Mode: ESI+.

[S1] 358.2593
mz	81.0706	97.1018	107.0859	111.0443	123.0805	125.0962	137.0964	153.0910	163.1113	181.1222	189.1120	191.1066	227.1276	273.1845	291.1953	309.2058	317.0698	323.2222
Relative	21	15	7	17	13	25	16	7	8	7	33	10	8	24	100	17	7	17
ann	C6H9+	C7H13+	C8H11+	C6H7O2+	C8H11O+	C8H13O+	C9H13O+	C9H13O2+	C11H15O+ loss of C8H21NO4	C11H17O2+ loss of C8H19NO3	C9H17O4+ loss of C10H19NO	C12H15O2+ loss of C7H21NO3	C12H19O4+ loss of C7H17NO	C18H25O2+ loss of CH11NO3	C18H27O3+ loss of CH9NO2	C18H29O4+ loss of CH7NO	-	C19H31O4+ loss of H2O + NH3
Likely formula C19H32O5 ([M+NH4]+, ion C19H36NO5+). RT = 21.5 min

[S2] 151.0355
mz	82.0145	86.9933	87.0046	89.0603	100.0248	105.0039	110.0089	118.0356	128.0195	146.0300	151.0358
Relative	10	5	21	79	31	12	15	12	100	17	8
Unknown. RT = 21.6 min

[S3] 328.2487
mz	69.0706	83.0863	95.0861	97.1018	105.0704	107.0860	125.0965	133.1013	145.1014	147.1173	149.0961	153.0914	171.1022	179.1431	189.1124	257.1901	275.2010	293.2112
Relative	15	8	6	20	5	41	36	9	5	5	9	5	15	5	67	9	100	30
ann	C5H9+	C6H11+	C7H11+	C7H13+	C8H9+	C8H11+	C8H13O+	C10H13+ loss of C8H21NO4	C11H13+ loss of C7H21NO4	C11H15+ loss of C7H19NO4	C10H13O+ loss of C8H21NO3	C9H13O2+ loss of C9H21NO2	C9H15O3+ loss of C9H19NO	C12H19O+ loss of C6H15NO3	C9H17O4+ loss of C9H17N	C18H25O+ loss of H9NO3	C18H27O2+ loss of 2 H2O + NH3	C18H29O3+ loss of H2O + NH3
Likely formula C18H30O4 ([M+NH4]+, ion C18H34NO4+). RT = 21.7 min

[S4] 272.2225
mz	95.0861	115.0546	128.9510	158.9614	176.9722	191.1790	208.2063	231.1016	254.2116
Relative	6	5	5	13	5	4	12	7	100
ann	C7H11+ loss of C8H19NO3	C9H7+ loss of C6H23NO3	-	-	-	C14H23+ loss of CH7NO3	C14H26N+ loss of CH2O2 + H2O	-	C15H28NO2+ loss of H2O
Likely formula C15H29NO3 ([M+H]+, ion C15H30NO3+). RT = 21.8 min.
Ranked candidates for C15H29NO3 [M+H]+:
15-amino-15-oxopentadecanoic acid, NC(=O)CCCCCCCCCCCCCC(=O)O (in silico) 16%
not listed 84%

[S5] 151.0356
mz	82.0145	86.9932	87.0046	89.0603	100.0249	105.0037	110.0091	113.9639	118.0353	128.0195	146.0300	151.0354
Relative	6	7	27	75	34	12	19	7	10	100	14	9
Unknown. RT = 21.8 min

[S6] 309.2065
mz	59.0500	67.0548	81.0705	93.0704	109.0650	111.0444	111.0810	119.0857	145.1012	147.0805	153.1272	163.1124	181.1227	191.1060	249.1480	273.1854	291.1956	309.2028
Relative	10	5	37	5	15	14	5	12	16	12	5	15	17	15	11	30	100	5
ann	C3H7O+	C5H7+	C6H9+	C7H9+	C7H9O+	C6H7O2+ loss of C12H22O2	C7H11O+ loss of C11H18O3	C9H11+ loss of C9H18O4	C11H13+ loss of C7H16O4	C10H11O+ loss of C8H18O3	C10H17O+ loss of C8H12O3	C11H15O+ loss of C7H14O3	C11H17O2+ loss of C7H12O2	C12H15O2+ loss of C6H14O2	C15H21O3+ loss of C3H8O	C18H25O2+ loss of 2 H2O	C18H27O3+ loss of H2O	C18H29O4+ precursor
Composition C18H29O4+; not identified further. RT = 21.9 min

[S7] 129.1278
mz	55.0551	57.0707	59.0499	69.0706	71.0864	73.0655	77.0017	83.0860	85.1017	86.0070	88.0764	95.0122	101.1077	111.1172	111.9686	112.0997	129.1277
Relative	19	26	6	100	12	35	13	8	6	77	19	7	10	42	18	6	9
ann	C4H7+ loss of C4H10O	C4H9+ loss of C4H8O	C3H7O+ loss of C5H10	C5H9+ loss of C3H8O	C5H11+ loss of C3H6O	C4H9O+ loss of C4H8	-	C6H11+ loss of C2H6O	C6H13+ loss of C2H4O	-	-	-	-	C8H15+ loss of H2O	-	-	C8H17O+ precursor
Composition C8H17O+; not identified further. RT = 22.6 min

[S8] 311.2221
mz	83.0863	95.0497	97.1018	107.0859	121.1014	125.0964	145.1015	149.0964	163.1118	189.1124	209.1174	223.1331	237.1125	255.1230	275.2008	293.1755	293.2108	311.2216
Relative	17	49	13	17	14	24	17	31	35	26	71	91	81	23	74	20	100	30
ann	C6H11+	C6H7O+	C7H13+	C8H11+	C9H13+ loss of C9H18O4	C8H13O+ loss of C10H18O3	C11H13+ loss of C7H18O4	C10H13O+ loss of C8H18O3	C11H15O+ loss of C7H16O3	C9H17O4+ loss of C9H14	C12H17O3+ loss of C6H14O	C13H19O3+ loss of C5H12O	-	-	C18H27O2+ loss of 2 H2O	-	C18H29O3+ loss of H2O	C18H31O4+ precursor
Composition C18H31O4+; not identified further. RT = 22.8 min

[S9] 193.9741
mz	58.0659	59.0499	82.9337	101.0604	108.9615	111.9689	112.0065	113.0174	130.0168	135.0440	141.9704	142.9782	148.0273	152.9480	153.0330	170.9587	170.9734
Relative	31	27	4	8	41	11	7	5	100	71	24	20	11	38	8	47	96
Not annotated. RT = 22.9 min

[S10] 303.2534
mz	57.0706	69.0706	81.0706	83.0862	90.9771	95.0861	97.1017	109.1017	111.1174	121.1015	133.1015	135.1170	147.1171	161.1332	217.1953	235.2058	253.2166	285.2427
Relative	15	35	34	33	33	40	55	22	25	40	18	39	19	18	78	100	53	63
ann	C4H9+	C5H9+	C6H9+	C6H11+	-	C7H11+	C7H13+	C8H13+ loss of C9H22O4	C8H15+ loss of C9H20O4	C9H13+ loss of C8H22O4	C10H13+ loss of C7H22O4	C10H15+ loss of C7H20O4	C11H15+ loss of C6H20O4	C12H17+ loss of C5H18O4	C16H25+ loss of CH10O4	C16H27O+ loss of CH8O3	-	C17H33O3+ loss of H2O
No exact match. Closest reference: Nephrosteranic acid, CCCCCCCCCCCC1OC(=O)C(C)C1C(=O)O ([M+H]+ 299.2217), shifted by +4.0313 (+H4). That gives C17H34O4 ([M+H]+). The formula is firmer than the structure. RT = 23.0 min

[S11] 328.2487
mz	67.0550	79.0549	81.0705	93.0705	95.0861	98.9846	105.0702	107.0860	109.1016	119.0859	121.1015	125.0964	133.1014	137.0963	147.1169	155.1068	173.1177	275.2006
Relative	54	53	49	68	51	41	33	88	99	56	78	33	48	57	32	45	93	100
ann	C5H7+	C6H7+	C6H9+	C7H9+	C7H11+	-	C8H9+	C8H11+	C8H13+	C9H11+	C9H13+	C8H13O+	C10H13+ loss of C8H21NO4	C9H13O+ loss of C9H21NO3	C11H15+ loss of C7H19NO4	C9H15O2+ loss of C9H19NO2	C9H17O3+ loss of C9H17NO	C18H27O2+ loss of 2 H2O + NH3
Likely formula C18H30O4 ([M+NH4]+, ion C18H34NO4+). RT = 23.1 min

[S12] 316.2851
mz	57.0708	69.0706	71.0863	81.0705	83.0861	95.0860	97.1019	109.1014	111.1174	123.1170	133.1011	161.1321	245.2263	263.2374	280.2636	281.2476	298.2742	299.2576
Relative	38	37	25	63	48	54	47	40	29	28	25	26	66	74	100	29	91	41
ann	C4H9+	C5H9+	C5H11+	C6H9+	C6H11+	C7H11+	C7H13+	C8H13+	C8H15+	C9H15+ loss of C9H23NO3	C10H13+ loss of C8H25NO3	C12H17+ loss of C6H21NO3	C18H29+ loss of H9NO3	C18H31O+ loss of 2 H2O + NH3	C18H34NO+ loss of 2 H2O	C18H33O2+ loss of H2O + NH3	C18H36NO2+ loss of H2O	C18H35O3+ loss of NH3
Composition C18H38NO3+; not identified further. RT = 23.2 min

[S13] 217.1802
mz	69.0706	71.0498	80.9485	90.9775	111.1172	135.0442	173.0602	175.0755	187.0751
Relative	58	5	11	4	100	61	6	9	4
ann	C5H9+ loss of C7H16O3	C4H7O+ loss of C8H18O2	-	-	C8H15+ loss of C4H10O3	-	-	-	-
Likely formula C12H24O3 ([M+H]+, ion C12H25O3+). RT = 23.3 min.
Ranked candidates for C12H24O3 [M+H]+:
CC(C)C(=O)OCC(C)(C)C(O)C(C)C 15%
3-hydroxy-2,4,4-trimethylpentyl 2-methylpropanoate, CC(C)C(=O)OCC(C)C(O)C(C)(C)C 4%
not listed 81%

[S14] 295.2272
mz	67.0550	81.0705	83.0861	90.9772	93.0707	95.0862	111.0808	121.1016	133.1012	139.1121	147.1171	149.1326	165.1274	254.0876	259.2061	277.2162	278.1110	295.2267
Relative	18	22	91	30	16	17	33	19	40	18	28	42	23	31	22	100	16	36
ann	C5H7+	C6H9+	C6H11+	-	C7H9+	C7H11+	C7H11O+ loss of C11H20O2	C9H13+ loss of C9H18O3	C10H13+ loss of C8H18O3	C9H15O+ loss of C9H16O2	C11H15+ loss of C7H16O3	C11H17+ loss of C7H14O3	C11H17O+ loss of C7H14O2	-	C18H27O+ loss of 2 H2O	C18H29O2+ loss of H2O	-	C18H31O3+ precursor
Composition C18H31O3+; not identified further. RT = 23.6 min

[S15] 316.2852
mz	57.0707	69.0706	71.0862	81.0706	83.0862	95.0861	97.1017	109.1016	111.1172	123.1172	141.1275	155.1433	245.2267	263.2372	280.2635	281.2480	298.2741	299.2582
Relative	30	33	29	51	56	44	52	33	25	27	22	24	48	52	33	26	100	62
ann	C4H9+	C5H9+	C5H11+	C6H9+	C6H11+	C7H11+	C7H13+	C8H13+	C8H15+	C9H15+ loss of C9H23NO3	C9H17O+ loss of C9H21NO2	C10H19O+ loss of C8H19NO2	C18H29+ loss of H9NO3	C18H31O+ loss of 2 H2O + NH3	C18H34NO+ loss of 2 H2O	C18H33O2+ loss of H2O + NH3	C18H36NO2+ loss of H2O	C18H35O3+ loss of NH3
Composition C18H38NO3+; not identified further. RT = 23.8 min

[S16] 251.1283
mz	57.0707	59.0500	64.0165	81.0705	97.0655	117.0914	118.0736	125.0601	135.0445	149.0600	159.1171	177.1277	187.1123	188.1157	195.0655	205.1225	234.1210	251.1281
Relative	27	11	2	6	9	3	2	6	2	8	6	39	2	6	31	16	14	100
ann	C4H9+ loss of C10H10O4	C3H7O+ loss of C11H12O3	-	C6H9+ loss of C8H10O4	C6H9O+ loss of C8H10O3	C6H13O2+ loss of C8H6O2	-	C7H9O2+ loss of C7H10O2	C8H7O2+ loss of C6H12O2	C9H9O2+ loss of C5H10O2	C12H15+ loss of C2H4O4	C12H17O+ loss of C2H2O3	C13H15O+ loss of CH2O2 + H2O	-	C10H11O4+ loss of C4H8	C13H17O2+ loss of CH2O2	-	C14H19O4+ precursor
Likely formula C14H18O4 ([M+H]+, ion C14H19O4+). RT = 23.9 min.
Ranked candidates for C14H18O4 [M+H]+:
3,6-ditert-butylfuro[3,2-b]furan-2,5-dione, CC(C)(C)C1=C2OC(=O)C(C(C)(C)C)=C2OC1=O 23%
1,4-ditert-butylfuro[3,4-c]furan-3,6-dione, CC(C)(C)C1=C2C(=O)OC(C(C)(C)C)=C2C(=O)O1 9%
not listed 68%

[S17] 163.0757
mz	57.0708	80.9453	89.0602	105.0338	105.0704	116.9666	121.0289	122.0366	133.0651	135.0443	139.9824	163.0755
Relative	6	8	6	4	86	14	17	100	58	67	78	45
ann	-	-	-	C7H5O+ loss of C3H6O	C8H9+ loss of C2H2O2	-	C7H5O2+ loss of C3H6	C7H6O2+•	C9H9O+ loss of CH2O	C8H7O2+ loss of C2H4	-	C10H11O2+ precursor
Composition C10H11O2+; not identified further. RT = 23.9 min.
Ranked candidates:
Safrole, C=CCc1ccc2c(c1)OCO2 as [M+H]+ 13%
1-(1,3-benzodioxol-5-yl)propan-2-ol, CC(O)Cc1ccc2c(c1)OCO2 as [M+H-H2O]+ 10%
1-(3,4-Methylenedioxyphenyl)-propane-1-ol, CCC(O)c1ccc2c(c1)OCO2 as [M+H-H2O]+ 7%
not listed 70%

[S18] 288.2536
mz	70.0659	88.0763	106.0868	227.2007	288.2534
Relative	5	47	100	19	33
ann	C4H8N+	C4H10NO+	C4H12NO2+ loss of C12H22O	C14H27O2+ loss of C2H7NO	C16H34NO3+ precursor
Neutral formula C16H33NO3 ([M+H]+); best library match Lauryl diethanolamide, SMILES CCCCCCCCCCCC(=O)N(CCO)CCO. Chain isomers are possible. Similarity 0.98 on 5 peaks. RT = 24.4 min

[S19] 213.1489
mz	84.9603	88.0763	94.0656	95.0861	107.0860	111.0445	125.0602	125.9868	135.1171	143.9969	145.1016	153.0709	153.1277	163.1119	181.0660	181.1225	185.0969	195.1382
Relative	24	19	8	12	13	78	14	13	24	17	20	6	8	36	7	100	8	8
ann	-	-	-	C7H11+ loss of C5H10O3	C8H11+ loss of C4H10O3	C6H7O2+ loss of C6H14O	C7H9O2+ loss of C5H12O	-	C10H15+ loss of C2H6O3	-	C11H13+ loss of CH8O3	-	C10H17O+ loss of C2H4O2	C11H15O+ loss of CH6O2	-	C11H17O2+ loss of CH4O	-	C12H19O2+ loss of H2O
Composition C12H21O3+; not identified further. RT = 24.5 min

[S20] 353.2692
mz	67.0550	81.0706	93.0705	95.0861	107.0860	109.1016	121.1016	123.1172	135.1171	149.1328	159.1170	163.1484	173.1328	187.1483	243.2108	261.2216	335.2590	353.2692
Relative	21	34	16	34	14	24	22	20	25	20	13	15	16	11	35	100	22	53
ann	C5H7+	C6H9+	C7H9+	C7H11+	C8H11+	C8H13+	C9H13+	C9H15+	C10H15+	C11H17+	C12H15+ loss of C9H22O4	C12H19+ loss of C9H18O4	C13H17+ loss of C8H20O4	C14H19+ loss of C7H18O4	C18H27+ loss of C3H10O4	C18H29O+ loss of C3H8O3	C21H35O3+ loss of H2O	C21H37O4+ precursor
Composition C21H37O4+; not identified further. RT = 24.5 min

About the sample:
Organism or sample type: Piper auritum
Acquired on: Q Exactive
Material: leaf
Study: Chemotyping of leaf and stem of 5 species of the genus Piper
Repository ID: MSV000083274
